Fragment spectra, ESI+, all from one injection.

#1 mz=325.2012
111.0440;488 (C6H7O2+)
153.0546;858 (C8H9O3+)
181.0495;504 (C9H9O4+)
191.1066;532 (C12H15O2+)
209.1172;10000 (C12H17O3+)
237.1121;8662 (C13H17O4+ (loss of C5H12O))
269.1383;1702 (C14H21O5+ (loss of C4H8))
293.1747;713 (C17H25O4+ (loss of CH4O))
325.2011;388 (C18H29O5+ precursor)
Call: Ion formula probably C18H29O5+. Estimated probability 0.84. RT = 599 s

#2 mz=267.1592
81.0702;332
85.0650;448 (C5H9O+)
95.0856;384
109.0650;670 (C7H9O+)
109.1014;324
133.1013;382
151.0756;1370 (C9H11O2+)
161.1325;309
189.1638;307
193.1225;10000 (C12H17O2+ (loss of C3H6O2))
207.1747;310
235.1331;1013 (C14H19O3+ (loss of CH4O))
235.1698;919
267.1598;2271 (C15H23O4+ precursor)
Call: Likely formula C15H22O4 ([M+H]+, ion C15H23O4+). Estimated probability 0.93. RT = 601 s

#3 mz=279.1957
95.0856;911 (C7H11+)
107.0857;1099 (C8H11+)
119.0857;869 (C9H11+)
121.1013;1037 (C9H13+)
135.0805;986
135.1169;985 (C10H15+)
145.1013;2308 (C11H13+)
149.0964;1195 (C10H13O+)
159.1170;2289 (C12H15+)
163.1119;3401 (C11H15O+)
187.1482;1003 (C14H19+ (loss of C3H8O3))
191.1069;1232 (C12H15O2+ (loss of C5H12O))
201.1640;3413 (C15H21+ (loss of C2H6O3))
205.1225;5410 (C13H17O2+ (loss of C4H10O))
205.1587;2288 (C14H21O+ (loss of C3H6O2))
219.1417;1052
219.1746;7891 (C15H23O+ (loss of C2H4O2))
229.1591;1833 (C16H21O+ (loss of CH6O2))
247.1332;1667
247.1696;10000 (C16H23O2+ (loss of CH4O))
261.1853;1064 (C17H25O2+ (loss of H2O))
279.1960;9893 (C17H27O3+ precursor)
Call: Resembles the [M+H]+ spectrum of Methyl jasmonate (CCC=CCC1C(=O)CCC1CC(=O)OC, m/z 225.1485); the precursor differs by +C4H6. That gives C17H26O3 ([M+H]+). The scaffold is a hypothesis. RT = 604 s

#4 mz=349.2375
79.0545;4514 (C6H7+)
81.0701;4895 (C6H9+)
91.0543;3721 (C7H7+)
93.0700;6416 (C7H9+)
95.0493;3108 (C6H7O+)
95.0856;5332 (C7H11+)
105.0701;4307 (C8H9+)
107.0856;5859 (C8H11+)
109.1013;10000 (C8H13+)
117.0699;3296 (C9H9+)
119.0858;5137 (C9H11+)
121.1014;4182 (C9H13+)
131.0857;4761 (C10H11+)
133.1013;4600 (C10H13+)
135.0806;3804 (C9H11O+)
143.0857;3096 (C11H11+)
145.1014;4353 (C11H13+)
157.1012;3020 (C12H13+)
159.1171;3257 (C12H15+)
171.1168;3623 (C13H15+)
183.1168;3313
349.2401;4819 (C21H33O4+ precursor)
Call: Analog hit: terpestacin | CC1=CCC2(C)C(=O)C(=O)C(=C(C)CO)C2CCC(C)C(O)CCC(C)=CCC1 | [M+H]+ | delta -54.0470 | -C4H6. That gives C21H32O4 ([M+H]+). The formula is firmer than the structure. RT = 606 s

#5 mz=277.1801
79.0545;5166 (C6H7+)
81.0701;5952 (C6H9+)
91.0543;7354 (C7H7+)
93.0700;6655 (C7H9+)
95.0856;5195 (C7H11+)
105.0700;4905 (C8H9+)
107.0856;4143 (C8H11+)
109.0649;4126 (C7H9O+)
119.0857;7876 (C9H11+)
131.0856;6255 (C10H11+)
133.1012;4575 (C10H13+)
143.0857;4375 (C11H11+)
145.1013;4180 (C11H13+)
149.0963;5098
157.1014;5254 (C12H13+)
161.0963;6523 (C11H13O+)
185.1327;4561 (C14H17+ (loss of C3H8O3))
189.0912;9873 (C12H13O2+ (loss of C5H12O))
199.1482;5708 (C15H19+ (loss of C2H6O3))
217.1591;4731 (C15H21O+ (loss of C2H4O2))
245.1540;10000 (C16H21O2+ (loss of CH4O))
277.1803;5547 (C17H25O3+ precursor)
Call: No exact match. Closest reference: 12,15-dihydroxy-7-methyl-8-oxabicyclo[11.3.0]hexadeca-2,10-dien-9-one, CC1CCCC=CC2CC(O)CC2C(O)C=CC(=O)O1 ([M+H-H2O]+ 263.1642), shifted by +14.0157 (+CH2). That gives C17H25O3+. Treat the relationship as a lead only. RT = 608 s

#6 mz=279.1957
81.0701;611 (C6H9+)
95.0856;676 (C7H11+)
107.0856;715 (C8H11+)
119.0856;558 (C9H11+)
121.1012;544 (C9H13+)
131.0857;576 (C10H11+)
133.1012;604 (C10H13+)
145.1013;1416 (C11H13+)
149.0962;570 (C10H13O+)
159.1170;1659 (C12H15+)
173.1329;734 (C13H17+)
187.1120;499
187.1484;622 (C14H19+ (loss of C3H8O3))
189.1275;627 (C13H17O+ (loss of C4H10O2))
191.1069;718 (C12H15O2+ (loss of C5H12O))
201.1640;1674 (C15H21+ (loss of C2H6O3))
211.1484;584
219.1415;1335
219.1746;9028 (C15H23O+ (loss of C2H4O2))
229.1590;2172 (C16H21O+ (loss of CH6O2))
247.1696;10000 (C16H23O2+ (loss of CH4O))
279.1963;1389 (C17H27O3+ precursor)
Call: Level 3: related to the [M+H]+ ion of Methyl jasmonate, CCC=CCC1C(=O)CCC1CC(=O)OC, with +C4H6 (+54.0470 Da). Formula C17H26O3, [M+H]+. The scaffold is a hypothesis. RT = 610 s

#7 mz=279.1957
81.0701;424 (C6H9+)
93.0700;474 (C7H9+)
95.0856;560 (C7H11+)
105.0700;359 (C8H9+)
107.0857;447 (C8H11+)
109.1013;374 (C8H13+)
117.0699;371
119.0856;596 (C9H11+)
121.1012;379 (C9H13+)
131.0856;536 (C10H11+)
133.1013;476 (C10H13+)
145.1013;2062 (C11H13+)
147.1169;401 (C11H15+)
159.1170;1979 (C12H15+)
163.1121;364 (C11H15O+)
191.1068;1273 (C12H15O2+ (loss of C5H12O))
201.1639;2358 (C15H21+ (loss of C2H6O3))
205.1226;747 (C13H17O2+ (loss of C4H10O))
219.1745;657 (C15H23O+ (loss of C2H4O2))
247.1695;10000 (C16H23O2+ (loss of CH4O))
251.1432;419
279.1960;651 (C17H27O3+ precursor)
Call: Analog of Methyl jasmonate (CCC=CCC1C(=O)CCC1CC(=O)OC); mass difference +54.0470, +C4H6. Formula C17H26O3, [M+H]+. The formula is firmer than the structure. RT = 616 s

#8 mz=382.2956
79.0545;3630 (C6H7+)
81.0701;4917 (C6H9+)
83.0857;3687 (C6H11+)
91.0543;6748 (C7H7+)
93.0700;6265 (C7H9+)
95.0856;4871 (C7H11+)
105.0700;5195 (C8H9+)
107.0856;4001 (C8H11+)
117.0700;10000 (C9H9+)
119.0856;5347 (C9H11+)
121.1013;4517 (C9H13+)
129.0700;4463 (C10H9+)
131.0856;9727 (C10H11+)
133.1013;5474 (C10H13+)
143.0857;4124 (C11H11+)
145.1013;7070 (C11H13+)
147.1169;4019 (C11H15+)
157.1013;4685 (C12H13+)
159.1170;5415 (C12H15+)
171.1170;4568 (C13H15+)
173.1326;5127 (C13H17+)
183.1170;5405 (C14H15+)
Call: The ion is C22H40NO4+. Estimated probability 0.98. RT = 617 s

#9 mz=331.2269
81.0701;2356 (C6H9+)
83.0494;2377 (C5H7O+)
90.0551;5840
93.0700;1887 (C7H9+)
95.0856;2246 (C7H11+)
101.0599;8955 (C5H9O2+)
105.0700;2067 (C8H9+)
107.0856;2325 (C8H11+)
111.0442;10000 (C6H7O2+)
119.0857;2605 (C9H11+)
121.1013;1844 (C9H13+)
129.0547;8682 (C6H9O3+)
133.1013;2382 (C10H13+)
137.0962;2269 (C9H13O+)
145.1014;1837 (C11H13+)
147.0653;5234
161.0965;1926 (C11H13O+)
173.1327;2035 (C13H17+)
201.1120;8906
299.2006;1827 (C20H27O2+ (loss of CH4O))
313.2386;2087
331.2267;3076 (C21H31O3+ precursor)
Call: The ion is C21H31O3+. Estimated probability 1.00. RT = 621 s

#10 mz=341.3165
142.1592;3699 (C9H20N+)
170.1541;3936 (C10H20NO+)
172.1697;4519 (C10H22NO+)
184.1697;475 (C11H22NO+)
212.1647;8813 (C12H22NO2+)
313.3216;10000 (C19H41N2O+ (loss of CO))
341.3164;1214 (C20H41N2O2+ precursor)
Call: Likely formula C20H40N2O2 ([M+H]+, ion C20H41N2O2+). Estimated probability 0.99. RT = 622 s

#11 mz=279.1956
81.0701;3403 (C6H9+)
91.0544;4600 (C7H7+)
93.0700;3401 (C7H9+)
95.0857;3145 (C7H11+)
105.0701;2478 (C8H9+)
107.0856;2549 (C8H11+)
117.0701;2490 (C9H9+)
119.0857;3640 (C9H11+)
121.1013;2330 (C9H13+)
131.0857;4912 (C10H11+)
133.1013;2883 (C10H13+)
145.1013;3896 (C11H13+)
159.1170;2856 (C12H15+)
171.1170;2815
173.1327;3828 (C13H17+)
197.1328;3765 (C15H17+ (loss of C2H10O3))
201.1639;2250 (C15H21+ (loss of C2H6O3))
215.1430;3401 (C15H19O+ (loss of C2H8O2))
219.1750;2346 (C15H23O+ (loss of C2H4O2))
238.1884;3367
247.1695;10000 (C16H23O2+ (loss of CH4O))
279.1968;2910 (C17H27O3+ precursor)
Call: The ion is C17H27O3+. Estimated probability 0.99. RT = 623 s

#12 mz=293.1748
85.0650;812 (C5H9O+)
145.1013;571 (C11H13+)
159.1170;1219 (C12H15+)
163.0755;649 (C10H11O2+)
173.1326;565 (C13H17+)
177.0911;727 (C11H13O2+)
215.1796;1278 (C16H23+ (loss of CH2O4))
219.1382;10000 (C14H19O2+ (loss of C3H6O2))
233.1541;382
233.1899;388
261.1491;612 (C16H21O3+ (loss of CH4O))
261.1851;1730
293.1707;834
Call: The ion is C17H25O4+. Estimated probability 1.00. RT = 623 s

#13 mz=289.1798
81.0702;928 (C6H9+)
93.0700;698 (C7H9+)
95.0857;924 (C7H11+)
105.0699;814 (C8H9+)
107.0857;1039 (C8H11+)
109.1014;1345 (C8H13+)
119.0856;1005 (C9H11+)
121.1013;857 (C9H13+)
133.1014;1010 (C10H13+)
137.0962;1010 (C9H13O+)
145.1012;1005 (C11H13+)
147.1173;693 (C11H15+)
159.1169;845 (C12H15+)
161.1328;1528 (C12H17+)
173.1329;783 (C13H17+)
191.1431;696 (C13H19O+ (loss of C5H6O2))
219.1017;796 (C13H15O3+ (loss of C5H10))
221.1539;1318 (C14H21O2+ (loss of C4H4O))
229.1588;1587 (C16H21O+ (loss of C2H4O2))
247.1694;1031 (C16H23O2+ (loss of C2H2O))
271.1710;750
289.1802;10000 (C18H25O3+ precursor)
Call: The ion is C18H25O3+. Estimated probability 1.00. RT = 629 s

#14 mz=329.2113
79.0545;3428 (C6H7+)
81.0701;10000 (C6H9+)
91.0543;3467 (C7H7+)
93.0700;4932 (C7H9+)
95.0856;2495 (C7H11+)
105.0700;2893 (C8H9+)
107.0493;2021 (C7H7O+)
107.0856;2231 (C8H11+)
109.0649;4255 (C7H9O+)
117.0700;2715 (C9H9+)
119.0857;3191 (C9H11+)
121.1013;1621 (C9H13+)
131.0857;1840 (C10H11+)
133.1012;1583 (C10H13+)
137.0599;3647 (C8H9O2+)
141.0911;2390
143.0855;1763 (C11H11+)
145.1013;3198 (C11H13+)
171.1169;1630 (C13H15+)
273.1493;1970
297.1851;2375
329.2109;4905 (C21H29O3+ precursor)
Call: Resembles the [M+H]+ spectrum of Norethindrone (C#CC1(O)CCC2C3CCC4=CC(=O)CCC4C3CCC21C, m/z 299.2006); the precursor differs by +CH2O. Formula C21H28O3, [M+H]+. Treat the relationship as a lead only. RT = 639 s

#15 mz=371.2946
81.0701;4314 (C6H9+)
83.0493;1985 (C5H7O+)
91.0543;2241 (C7H7+)
93.0701;2891 (C7H9+)
95.0857;3774 (C7H11+)
105.0699;2686 (C8H9+)
107.0857;3877 (C8H11+)
109.1013;10000 (C8H13+)
119.0856;3999 (C9H11+)
121.1013;2542 (C9H13+)
123.1166;1791 (C9H15+)
131.0858;1796 (C10H11+)
133.1013;3394 (C10H13+)
135.1170;2220 (C10H15+)
145.1015;2795 (C11H13+)
147.1169;2433 (C11H15+)
157.1014;1672 (C12H13+)
159.1172;2549 (C12H15+)
161.1328;1667 (C12H17+)
171.1169;2013 (C13H15+)
173.1326;2715 (C13H17+)
371.2970;1936 (C25H39O2+ precursor)
Call: The ion is C25H39O2+. Estimated probability 1.00. RT = 643 s

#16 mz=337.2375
81.0701;745 (C6H9+)
85.1014;1283 (C6H13+)
86.1047;652
89.0599;1927
90.0632;578
93.0700;1076 (C7H9+)
95.0856;1232 (C7H11+)
103.0755;837 (C5H11O2+)
107.0856;740 (C8H11+)
109.0650;648 (C7H9O+)
109.1014;742 (C8H13+)
119.0856;696 (C9H11+)
121.1013;1115 (C9H13+)
135.0807;737 (C9H11O+)
137.0963;995 (C9H13O+)
149.0963;3489 (C10H13O+)
151.0966;2329 (C6H15O4+)
152.1000;1120
163.1119;1172 (C11H15O+)
177.1278;607 (C12H17O+)
273.1852;555 (C18H25O2+ (loss of C2H8O2))
305.2115;10000 (C19H29O3+ (loss of CH4O))
Call: Likely formula C20H32O4 ([M+H]+, ion C20H33O4+). Estimated probability 0.94. RT = 645 s

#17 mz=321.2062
79.0546;2113 (C6H7+)
81.0703;1442 (C6H9+)
89.0599;2383
93.0701;1429 (C7H9+)
95.0855;1448 (C7H11+)
97.0650;1686 (C6H9O+)
97.1013;2622 (C7H13+)
107.0857;3313 (C8H11+)
109.1012;2061 (C8H13+)
111.0806;2832 (C7H11O+)
125.0963;4492 (C8H13O+)
135.0807;2683 (C9H11O+)
143.0704;3240 (C7H11O3+)
153.0912;1519 (C9H13O2+)
163.0757;8672 (C10H11O2+)
191.1069;5854 (C12H15O2+)
203.1279;4185 (C10H19O4+)
233.1540;3245 (C15H21O2+ (loss of C4H8O2))
243.1748;3064 (C17H23O+ (loss of C2H6O3))
289.1803;10000 (C18H25O3+ (loss of CH4O))
289.2162;3438
321.2101;2971 (C19H29O4+ precursor)
Call: Likely formula C19H28O4 ([M+H]+, ion C19H29O4+). Estimated probability 0.93. RT = 647 s

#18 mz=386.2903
81.0701;1124 (C6H9+)
83.0858;970 (C6H11+)
84.0446;3755 (C4H6NO+)
95.0856;1179 (C7H11+)
97.1014;716 (C7H13+)
98.0602;2463 (C5H8NO+)
107.0856;599
109.1013;793 (C8H13+)
116.0707;5142 (C5H10NO2+)
121.1014;703
143.1068;558
144.0657;10000 (C6H10NO3+)
149.1326;1676
158.0813;2742 (C7H12NO3+)
159.0660;699 (C7H11O4+)
159.1172;632
167.1432;1105
176.0920;6011 (C7H14NO4+)
245.1749;2205
319.3002;761
336.3276;662
368.3529;644
Call: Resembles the [M+H]+ spectrum of aminoadipic-acid-C14:0 (CCCCCCCCCCCCCC(=O)NC(CCCC(=O)O)C(=O)O, m/z 372.2744); the precursor differs by +CH2. Likely C21H39NO5, observed as [M+H]+. The formula is firmer than the structure. RT = 649 s

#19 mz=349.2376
81.0702;648 (C6H9+)
85.0650;948 (C5H9O+)
93.0700;646 (C7H9+)
95.0856;614 (C7H11+)
109.0649;652 (C7H9O+)
119.0855;737 (C9H11+)
121.1013;540 (C9H13+)
123.0806;514 (C8H11O+)
133.1014;609 (C10H13+)
135.1170;560 (C10H15+)
137.0963;524 (C9H13O+)
145.1013;608 (C11H13+)
149.0964;523 (C10H13O+)
163.0755;569 (C10H11O2+)
163.1114;544 (C11H15O+)
165.0910;704 (C10H13O2+)
191.1068;581 (C12H15O2+)
219.1391;707 (C14H19O2+)
233.1539;4893 (C15H21O2+)
261.1852;10000 (C17H25O2+ (loss of C4H8O2))
317.2119;2129 (C20H29O3+ (loss of CH4O))
349.2397;3264 (C21H33O4+ precursor)
Call: The ion is C21H33O4+. Estimated probability 1.00. RT = 653 s

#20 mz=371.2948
79.0545;1748 (C6H7+)
81.0701;2908 (C6H9+)
83.0493;1968 (C5H7O+)
93.0699;2805 (C7H9+)
95.0857;3677 (C7H11+)
105.0699;2059 (C8H9+)
107.0856;5596 (C8H11+)
109.1013;10000 (C8H13+)
119.0857;3420 (C9H11+)
121.1012;3435 (C9H13+)
125.0964;1646 (C8H13O+)
133.1015;2169 (C10H13+)
135.1174;1873 (C10H15+)
145.1013;1985 (C11H13+)
147.1167;2693 (C11H15+)
157.1006;2168 (C12H13+)
159.1174;2954 (C12H15+)
161.1328;1779 (C12H17+)
173.1331;1831 (C13H17+)
203.1430;3416 (C14H19O+)
213.1637;1906 (C16H21+)
371.2968;2136 (C25H39O2+ precursor)
Call: The ion is C25H39O2+. Estimated probability 1.00. RT = 664 s

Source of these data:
Source given for the study: Ocean Environmental Samples
Instrument: Q Exactive
Sample metadata: method: Q Exactive
Project: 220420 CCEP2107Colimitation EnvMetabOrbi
Keywords: Ocean
